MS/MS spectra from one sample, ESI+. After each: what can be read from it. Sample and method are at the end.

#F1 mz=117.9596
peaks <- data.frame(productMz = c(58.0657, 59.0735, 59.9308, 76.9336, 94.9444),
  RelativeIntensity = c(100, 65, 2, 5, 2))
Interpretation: Unassigned. tR 2.8 min.

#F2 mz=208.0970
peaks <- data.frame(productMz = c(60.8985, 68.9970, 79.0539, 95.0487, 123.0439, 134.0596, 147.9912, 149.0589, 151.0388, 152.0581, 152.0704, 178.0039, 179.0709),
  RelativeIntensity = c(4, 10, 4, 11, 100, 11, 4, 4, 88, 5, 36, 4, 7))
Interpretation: Peaks explained: 152.0704 C8H10NO2+, 151.0388 C8H7O3+, 134.0596 C8H8NO+, 123.0439 C7H7O2+, 95.0487 C6H7O+, 68.9970 C3HO2+. Composition C11H14NO3+; not identified further. tR 2.8 min.

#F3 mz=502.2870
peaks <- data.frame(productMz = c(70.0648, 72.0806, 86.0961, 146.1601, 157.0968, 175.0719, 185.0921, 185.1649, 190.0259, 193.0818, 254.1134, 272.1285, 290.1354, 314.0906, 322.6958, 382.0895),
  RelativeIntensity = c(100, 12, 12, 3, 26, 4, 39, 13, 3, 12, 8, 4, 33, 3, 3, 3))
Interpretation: Fragment formulas: 185.0921 C8H13N2O3+, 157.0968 C7H13N2O2+, 70.0648 C4H8N+. Likely formula C22H39N5O8 ([M+H]+, ion C22H40N5O8+). Class: Polypeptides. tR 2.8 min.

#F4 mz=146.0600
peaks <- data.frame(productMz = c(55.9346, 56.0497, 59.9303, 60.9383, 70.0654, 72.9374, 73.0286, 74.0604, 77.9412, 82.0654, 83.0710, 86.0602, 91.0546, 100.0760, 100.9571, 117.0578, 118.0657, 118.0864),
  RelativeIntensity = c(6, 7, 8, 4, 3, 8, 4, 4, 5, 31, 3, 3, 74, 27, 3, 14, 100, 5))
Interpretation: Peaks explained: 118.0657 C8H8N+, 91.0546 C7H7+. Composition C9H8NO+; not identified further. May be an in-source fragment. tR 2.9 min.

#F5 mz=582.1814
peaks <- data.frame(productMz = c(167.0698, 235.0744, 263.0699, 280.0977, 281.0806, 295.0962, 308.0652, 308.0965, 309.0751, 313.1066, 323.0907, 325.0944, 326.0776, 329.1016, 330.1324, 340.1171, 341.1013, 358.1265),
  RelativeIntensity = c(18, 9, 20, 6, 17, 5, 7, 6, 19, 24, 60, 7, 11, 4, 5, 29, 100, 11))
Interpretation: Assigned ions: 341.1013 C19H17O6+, 340.1171 C19H18NO5+, 323.0907 C19H15O5+. Tentative composition C26H32NO14+. tR 2.9 min.

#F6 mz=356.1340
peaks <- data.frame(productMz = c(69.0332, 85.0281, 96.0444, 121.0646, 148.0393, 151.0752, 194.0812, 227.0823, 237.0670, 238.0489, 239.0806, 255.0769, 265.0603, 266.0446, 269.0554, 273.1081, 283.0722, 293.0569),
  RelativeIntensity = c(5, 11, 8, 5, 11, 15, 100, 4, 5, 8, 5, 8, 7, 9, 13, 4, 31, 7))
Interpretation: Fragments: 194.0812 C10H12NO3+, 151.0752 C9H11O2+, 148.0393 C8H6NO2+, 85.0281 C4H5O2+. Composition C16H22NO8+; not identified further. tR 2.9 min.
Ranked candidates for C16H21NO8 [M+H]+: OCC1OC(OCC2COC(c3ccccc3O)=N2)C(O)C(O)C1O: 10%; OCC1COC(c2ccccc2OC2OC(CO)C(O)C(O)C2O)=N1: 5%; other: 85%

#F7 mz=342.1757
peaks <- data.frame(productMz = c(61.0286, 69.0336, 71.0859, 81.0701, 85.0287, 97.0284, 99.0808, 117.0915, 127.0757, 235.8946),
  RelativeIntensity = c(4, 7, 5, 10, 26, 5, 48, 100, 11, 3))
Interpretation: Assigned ions: 127.0757 C7H11O2+, 117.0915 C6H13O2+, 99.0808 C6H11O+, 85.0287 C4H5O2+. Likely formula C13H24O9 ([M+NH4]+, ion C13H28NO9+). Class: Fatty Acyls. tR 2.9 min.

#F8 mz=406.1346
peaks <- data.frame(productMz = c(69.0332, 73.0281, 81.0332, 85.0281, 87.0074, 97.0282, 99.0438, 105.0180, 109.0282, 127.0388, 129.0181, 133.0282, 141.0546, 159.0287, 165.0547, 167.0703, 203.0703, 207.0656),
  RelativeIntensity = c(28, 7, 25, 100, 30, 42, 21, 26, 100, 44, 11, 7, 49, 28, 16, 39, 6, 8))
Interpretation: Likely formula C16H20O11 ([M+NH4]+, ion C16H24NO11+). Class: Organooxygen compounds. tR 2.9 min.
Ranked candidates for C16H20O11 [M+NH4]+: COc1cc(OC2OC(COC(=O)CC(=O)O)C(O)C(O)C2O)ccc1O (in silico): 13%; other: 87%

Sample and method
Sample origin: Piper
Mass spectrometer: Orbitrap ID-X
Preparation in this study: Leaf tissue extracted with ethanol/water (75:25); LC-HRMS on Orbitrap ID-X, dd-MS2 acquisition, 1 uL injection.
Sample: material: leaf; method: LC-HRMS Orbitrap ID-X, dd-MS2, 1 uL injection; extract: ethanol/water 75:25
Title: Piper Plants LC-HRMS Screening
